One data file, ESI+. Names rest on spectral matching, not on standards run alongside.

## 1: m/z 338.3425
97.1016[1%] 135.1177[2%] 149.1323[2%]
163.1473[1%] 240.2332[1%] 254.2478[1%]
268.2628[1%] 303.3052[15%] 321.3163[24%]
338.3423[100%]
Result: Ion formula C22H44NO+; adduct and structure open. It comes off at 25.7 min.
Peak assignments: m/z 97.1016 C7H13+; m/z 135.1177 C10H15+; m/z 149.1323 C11H17+; m/z 163.1473 C12H19+; m/z 240.2332 C15H30NO+ (loss of C7H14); m/z 254.2478 C16H32NO+ (loss of C6H12); m/z 268.2628 C17H34NO+ (loss of C5H10); m/z 303.3052 C22H39+ (loss of H2O + NH3); m/z 321.3163 C22H41O+ (loss of NH3); m/z 338.3423 C22H44NO+ (precursor)

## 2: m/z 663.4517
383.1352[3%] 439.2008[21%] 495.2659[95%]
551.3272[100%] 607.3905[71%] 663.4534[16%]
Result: Neutral formula C42H63O4P ([M+H]+); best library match Tris(2,4-di-tert-butylphenyl)phosphate, SMILES C(C)(C)(C)c1cc(C(C)(C)C)ccc1OP(=O)(Oc1ccc(C(C)(C)C)cc1C(C)(C)C)Oc1ccc(C(C)(C)C)cc1C(C)(C)C. It comes off at 29.1 min.
Peak assignments: m/z 439.2008 C26H32O4P+; m/z 495.2659 C30H40O4P+; m/z 551.3272 C34H48O4P+; m/z 607.3905 C38H56O4P+ (loss of C4H8); m/z 663.4534 C42H64O4P+ (precursor)

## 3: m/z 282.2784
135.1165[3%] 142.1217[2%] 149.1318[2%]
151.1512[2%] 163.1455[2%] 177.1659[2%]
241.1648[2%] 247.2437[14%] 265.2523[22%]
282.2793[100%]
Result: Ion formula C18H36NO+; adduct and structure open. It comes off at 23.6 min.
Peak assignments: m/z 135.1165 C10H15+; m/z 142.1217 C8H16NO+; m/z 149.1318 C11H17+; m/z 247.2437 C18H31+ (loss of H2O + NH3); m/z 265.2523 C18H33O+ (loss of NH3); m/z 282.2793 C18H36NO+ (precursor)

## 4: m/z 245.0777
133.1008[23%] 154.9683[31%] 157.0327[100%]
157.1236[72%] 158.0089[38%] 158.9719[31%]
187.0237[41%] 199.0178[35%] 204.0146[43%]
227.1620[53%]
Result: Not annotated. It comes off at 22.6 min.

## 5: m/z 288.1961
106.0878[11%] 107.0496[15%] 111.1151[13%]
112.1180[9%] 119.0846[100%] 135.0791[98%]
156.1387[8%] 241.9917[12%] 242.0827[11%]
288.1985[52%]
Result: Ion formula C18H26NO2+; adduct and structure open. It comes off at 23.8 min.
Peak assignments: m/z 106.0878 C4H12NO2+; m/z 107.0496 C7H7O+; m/z 119.0846 C9H11+; m/z 135.0791 C9H11O+; m/z 156.1387 C9H18NO+; m/z 288.1985 C18H26NO2+ (precursor)

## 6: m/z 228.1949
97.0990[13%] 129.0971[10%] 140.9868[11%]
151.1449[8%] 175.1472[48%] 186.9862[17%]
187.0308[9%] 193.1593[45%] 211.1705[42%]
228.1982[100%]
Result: Ion formula C13H26NO2+; adduct and structure open. It comes off at 24.7 min.
Peak assignments: m/z 175.1472 C13H19+ (loss of 2 H2O + NH3); m/z 193.1593 C13H21O+ (loss of H2O + NH3); m/z 211.1705 C13H23O2+ (loss of NH3); m/z 228.1982 C13H26NO2+ (precursor)

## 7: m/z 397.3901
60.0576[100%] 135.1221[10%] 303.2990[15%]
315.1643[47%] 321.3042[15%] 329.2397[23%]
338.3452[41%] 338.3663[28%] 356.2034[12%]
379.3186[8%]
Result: No annotation. It comes off at 25.8 min.

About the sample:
Organism: Aspergillus sydowii
Acquired on: TripleTOF 5600
Preparation in this study: Cell-free supernatant lyophilized, extracted with cold acetone, resuspended in water:acetonitrile 95:5. Phenyl-Hexyl nanoLC, TripleTOF 5600+ ESI positive, data-dependent acquisition.
Study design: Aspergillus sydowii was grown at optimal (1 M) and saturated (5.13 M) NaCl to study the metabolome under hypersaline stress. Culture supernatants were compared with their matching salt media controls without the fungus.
Run details: time: 4 days; strain: EXF-12860; treatment: 1 M NaCl (optimal); method: TripleTOF 5600+ positive, Phenyl-Hexyl nanoLC; material: culture supernatant
Study: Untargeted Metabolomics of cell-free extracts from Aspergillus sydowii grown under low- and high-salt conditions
